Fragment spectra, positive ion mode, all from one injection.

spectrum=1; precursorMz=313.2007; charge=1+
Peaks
263.164 Th / 1.00 C16H23O3+
207.102 Th / 0.78
295.190 Th / 0.77 C17H27O4+
179.107 Th / 0.28 C11H15O2+
235.169 Th / 0.11 C15H23O2+
239.127 Th / 0.08
165.091 Th / 0.04
255.159 Th / 0.03
95.086 Th / 0.03
99.081 Th / 0.02
Result: The ion is C17H29O5+. (p = 0.99). Retention time: 9.9 min.

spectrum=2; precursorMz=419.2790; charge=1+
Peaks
419.280 Th / 1.00 C25H39O5+ precursor
209.117 Th / 0.45 C12H17O3+
181.122 Th / 0.32 C11H17O2+
321.169 Th / 0.08 C18H25O5+
135.081 Th / 0.06 C9H11O+
125.096 Th / 0.04 C8H13O+
97.102 Th / 0.04 C7H13+
137.096 Th / 0.04 C9H13O+
107.086 Th / 0.03 C8H11+
95.086 Th / 0.03 C7H11+
Result: The ion is C25H39O5+. Likely class: Prenol lipids. (p = 1.00). Retention time: 10.0 min.

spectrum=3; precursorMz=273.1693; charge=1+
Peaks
99.008 Th / 1.00 C4H3O3+
143.034 Th / 0.21 C6H7O4+
255.174 Th / 0.13
171.117 Th / 0.11 C13H15+
213.128 Th / 0.10
157.101 Th / 0.10 C12H13+
161.096 Th / 0.09 C11H13O+
213.163 Th / 0.08
95.086 Th / 0.08 C7H11+
133.101 Th / 0.08 C10H13+
Result: C14H25O5+; most likely C14H24O5 as [M+H]+. No structure assigned. (p = 0.90). Retention time: 10.1 min.

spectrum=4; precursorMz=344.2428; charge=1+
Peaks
281.211 Th / 1.00 C17H29O3+
309.206 Th / 0.73 C18H29O4+
253.143 Th / 0.69
115.039 Th / 0.56 C5H7O3+
221.117 Th / 0.53
193.122 Th / 0.47
165.055 Th / 0.19 C9H9O3+
249.185 Th / 0.17 C16H25O2+
239.128 Th / 0.14
179.107 Th / 0.13 C11H15O2+
Result: C18H34NO5+; most likely C18H30O5 as [M+NH4]+. No structure assigned. (p = 0.98). Retention time: 10.3 min.

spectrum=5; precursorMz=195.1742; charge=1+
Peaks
195.174 Th / 1.00 C13H23O+ precursor
125.096 Th / 0.31 C8H13O+
139.112 Th / 0.09 C9H15O+
111.081 Th / 0.08 C7H11O+
121.101 Th / 0.08 C9H13+
107.086 Th / 0.07 C8H11+
135.117 Th / 0.07 C10H15+
109.101 Th / 0.06 C8H13+
97.065 Th / 0.06 C6H9O+
93.070 Th / 0.05 C7H9+
Result: C13H23O+; most likely C13H22O as [M+H]+. No structure assigned. (p = 0.97). Retention time: 10.3 min.

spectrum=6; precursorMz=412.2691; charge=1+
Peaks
265.180 Th / 1.00 C16H25O3+
167.107 Th / 0.17 C10H15O2+
185.154 Th / 0.13 C11H21O2+
155.143 Th / 0.12 C10H19O+
195.102 Th / 0.12 C11H15O3+
377.232 Th / 0.10 C22H33O5+
237.112 Th / 0.08 C13H17O4+
293.175 Th / 0.06 C17H25O4+
103.039 Th / 0.06 C4H7O3+
123.117 Th / 0.04 C9H15+
Result: The ion is C22H38NO6+. (p = 0.98). Retention time: 10.4 min.

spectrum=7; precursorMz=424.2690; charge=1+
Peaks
183.101 Th / 1.00 C10H15O3+
221.117 Th / 0.67 C13H17O3+
99.044 Th / 0.48 C5H7O2+
383.205 Th / 0.32
305.175 Th / 0.28 C18H25O4+
95.086 Th / 0.27 C7H11+
133.101 Th / 0.26 C10H13+
109.102 Th / 0.23 C8H13+
323.186 Th / 0.21 C18H27O5+
235.096 Th / 0.20 C13H15O4+
Result: C23H38NO6+; most likely C23H34O6 as [M+NH4]+. No structure assigned. (p = 0.82). Retention time: 10.5 min.

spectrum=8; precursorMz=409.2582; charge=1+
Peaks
237.112 Th / 1.00 C13H17O4+
209.117 Th / 0.65 C12H17O3+
293.174 Th / 0.23 C17H25O4+
181.049 Th / 0.11 C9H9O4+
191.107 Th / 0.08 C12H15O2+
153.055 Th / 0.07 C8H9O3+
219.101 Th / 0.05 C13H15O3+
111.044 Th / 0.03
265.180 Th / 0.03
181.122 Th / 0.02
Result: Ion formula probably C23H37O6+. (p = 0.85). Retention time: 10.5 min.

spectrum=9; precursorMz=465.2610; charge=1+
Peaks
311.258 Th / 1.00 C19H35O3+
155.010 Th / 0.54
98.985 Th / 0.24
447.250 Th / 0.16 C27H36NaO4+
83.086 Th / 0.15 C6H11+
97.102 Th / 0.14 C7H13+
81.070 Th / 0.08 C6H9+
121.101 Th / 0.07 C9H13+
237.221 Th / 0.07 C16H29O+
135.117 Th / 0.06 C10H15+
Result: The ion is C27H38NaO5+. This ion alone may not settle the call. (p = 0.95). Retention time: 10.5 min.

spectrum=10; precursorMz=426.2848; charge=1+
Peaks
237.112 Th / 1.00 C13H17O4+
209.117 Th / 0.61 C12H17O3+
293.175 Th / 0.34 C17H25O4+
181.049 Th / 0.08 C9H9O4+
409.260 Th / 0.08 C23H37O6+
191.106 Th / 0.06 C12H15O2+
153.055 Th / 0.06 C8H9O3+
219.101 Th / 0.05 C13H15O3+
265.180 Th / 0.04
111.045 Th / 0.03
Result: C23H40NO6+; most likely C23H36O6 as [M+NH4]+. No structure assigned. (p = 0.92). Retention time: 10.5 min.

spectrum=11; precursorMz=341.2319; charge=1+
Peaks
281.211 Th / 1.00 C17H29O3+
193.122 Th / 0.81 C12H17O2+
253.143 Th / 0.68 C14H21O4+
115.039 Th / 0.60 C5H7O3+
221.117 Th / 0.53
309.206 Th / 0.47 C18H29O4+
137.060 Th / 0.39 C8H9O2+
165.055 Th / 0.36 C9H9O3+
239.128 Th / 0.29 C13H19O4+
249.185 Th / 0.27 C16H25O2+
Result: C19H33O5+; most likely C19H32O5 as [M+H]+. No structure assigned. (p = 0.90). Retention time: 10.6 min.

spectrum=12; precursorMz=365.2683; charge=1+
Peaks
109.102 Th / 1.00 C8H13+
209.117 Th / 0.55 C12H17O3+
237.112 Th / 0.45 C13H17O4+
347.258 Th / 0.42 C22H35O3+
191.107 Th / 0.41 C12H15O2+
247.169 Th / 0.27 C16H23O2+
137.096 Th / 0.26 C9H13O+
291.195 Th / 0.24 C18H27O3+
155.107 Th / 0.15 C9H15O2+
127.112 Th / 0.14 C8H15O+
Result: The ion is C22H37O4+. (p = 0.99). Retention time: 10.6 min.

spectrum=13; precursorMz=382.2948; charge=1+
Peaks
185.154 Th / 1.00 C11H21O2+
155.143 Th / 0.70 C10H19O+
109.101 Th / 0.65 C8H13+
347.258 Th / 0.64 C22H35O3+
123.117 Th / 0.34 C9H15+
103.039 Th / 0.29 C4H7O3+
83.086 Th / 0.22 C6H11+
191.107 Th / 0.21 C12H15O2+
247.169 Th / 0.20
291.195 Th / 0.18
Result: Ion formula probably C22H40NO4+. (p = 0.87). Retention time: 10.6 min.

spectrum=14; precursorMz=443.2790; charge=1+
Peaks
181.122 Th / 1.00 C11H17O2+
121.101 Th / 0.64 C9H13+
238.116 Th / 0.22
231.138 Th / 0.21 C15H19O2+
341.212 Th / 0.17 C22H29O3+
209.117 Th / 0.16 C12H17O3+
237.112 Th / 0.16 C13H17O4+
370.194 Th / 0.14
210.121 Th / 0.13
285.149 Th / 0.09 C18H21O3+
Result: The ion is C27H39O5+. (p = 0.97). Retention time: 10.6 min.

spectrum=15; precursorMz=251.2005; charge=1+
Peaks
251.201 Th / 1.00 C16H27O2+ precursor
167.107 Th / 0.30 C10H15O2+
195.137 Th / 0.12 C12H19O2+
107.086 Th / 0.09 C8H11+
153.091 Th / 0.09 C9H13O2+
109.101 Th / 0.08 C8H13+
121.101 Th / 0.08 C9H13+
95.086 Th / 0.07 C7H11+
139.075 Th / 0.07 C8H11O2+
125.096 Th / 0.07 C8H13O+
Result: The ion is C16H27O2+. (p = 0.96). Retention time: 10.7 min.

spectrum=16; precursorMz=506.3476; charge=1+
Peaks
387.253 Th / 1.00 C24H35O4+
213.112 Th / 0.99 C11H17O4+
471.310 Th / 0.65 C29H43O5+
331.190 Th / 0.57 C20H27O4+
405.264 Th / 0.49 C24H37O5+
167.107 Th / 0.49 C10H15O2+
349.201 Th / 0.34 C20H29O5+
153.091 Th / 0.33 C9H13O2+
489.321 Th / 0.31 C29H45O6+
165.091 Th / 0.29 C10H13O2+
Result: The ion is C29H48NO6+. (p = 1.00). Retention time: 10.8 min.

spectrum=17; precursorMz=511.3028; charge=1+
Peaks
511.303 Th / 1.00 C29H44NaO6+ precursor
232.143 Th / 0.41
426.238 Th / 0.17 C24H35NaO5+•
274.154 Th / 0.17 C15H23NaO3+•
189.089 Th / 0.07 C10H14NaO2+
259.130 Th / 0.05 C14H20NaO3+
218.091 Th / 0.05 C11H15NaO3+•
217.084 Th / 0.04 C11H14NaO3+
175.073 Th / 0.03 C9H12NaO2+
217.119 Th / 0.02
Result: The ion is C29H44NaO6+. This ion alone may not settle the call. (p = 0.98). Retention time: 10.8 min.

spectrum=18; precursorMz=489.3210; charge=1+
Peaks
213.112 Th / 1.00 C11H17O4+
387.253 Th / 0.84 C24H35O4+
331.191 Th / 0.65 C20H27O4+
349.201 Th / 0.54 C20H29O5+
167.107 Th / 0.43 C10H15O2+
153.091 Th / 0.37 C9H13O2+
405.264 Th / 0.28 C24H37O5+
293.138 Th / 0.27 C16H21O5+
139.039 Th / 0.27 C7H7O3+
471.311 Th / 0.26 C29H43O5+
Result: The ion is C29H45O6+. (p = 1.00) Co-elutes with scan 16, which gives this ion as a fragment: possibly formed in the source. Retention time: 10.8 min.

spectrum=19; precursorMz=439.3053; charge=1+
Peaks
109.102 Th / 1.00 C8H13+
158.126 Th / 0.48
95.050 Th / 0.45 C6H7O+
157.123 Th / 0.39 C9H17O2+
169.086 Th / 0.37 C9H13O3+
89.060 Th / 0.32
81.070 Th / 0.29 C6H9+
95.086 Th / 0.26 C7H11+
159.128 Th / 0.25
137.060 Th / 0.24 C8H9O2+
Result: C25H43O6+; most likely C25H42O6 as [M+H]+. No structure assigned. (p = 0.94). Retention time: 10.8 min.

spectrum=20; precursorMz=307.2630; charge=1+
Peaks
107.086 Th / 1.00 C8H11+
95.086 Th / 0.89 C7H11+
81.070 Th / 0.81 C6H9+
109.102 Th / 0.75 C8H13+
307.260 Th / 0.64
105.070 Th / 0.59 C8H9+
121.101 Th / 0.58 C9H13+
133.101 Th / 0.52 C10H13+
289.253 Th / 0.48 C20H33O+
145.101 Th / 0.39 C11H13+
Result: C20H34O2, [M+H]+: FA 20:3 or an isomer (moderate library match). Retention time: 10.9 min.

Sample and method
Source given for the study: environmental samples
Acquired on: Q Exactive
Preparation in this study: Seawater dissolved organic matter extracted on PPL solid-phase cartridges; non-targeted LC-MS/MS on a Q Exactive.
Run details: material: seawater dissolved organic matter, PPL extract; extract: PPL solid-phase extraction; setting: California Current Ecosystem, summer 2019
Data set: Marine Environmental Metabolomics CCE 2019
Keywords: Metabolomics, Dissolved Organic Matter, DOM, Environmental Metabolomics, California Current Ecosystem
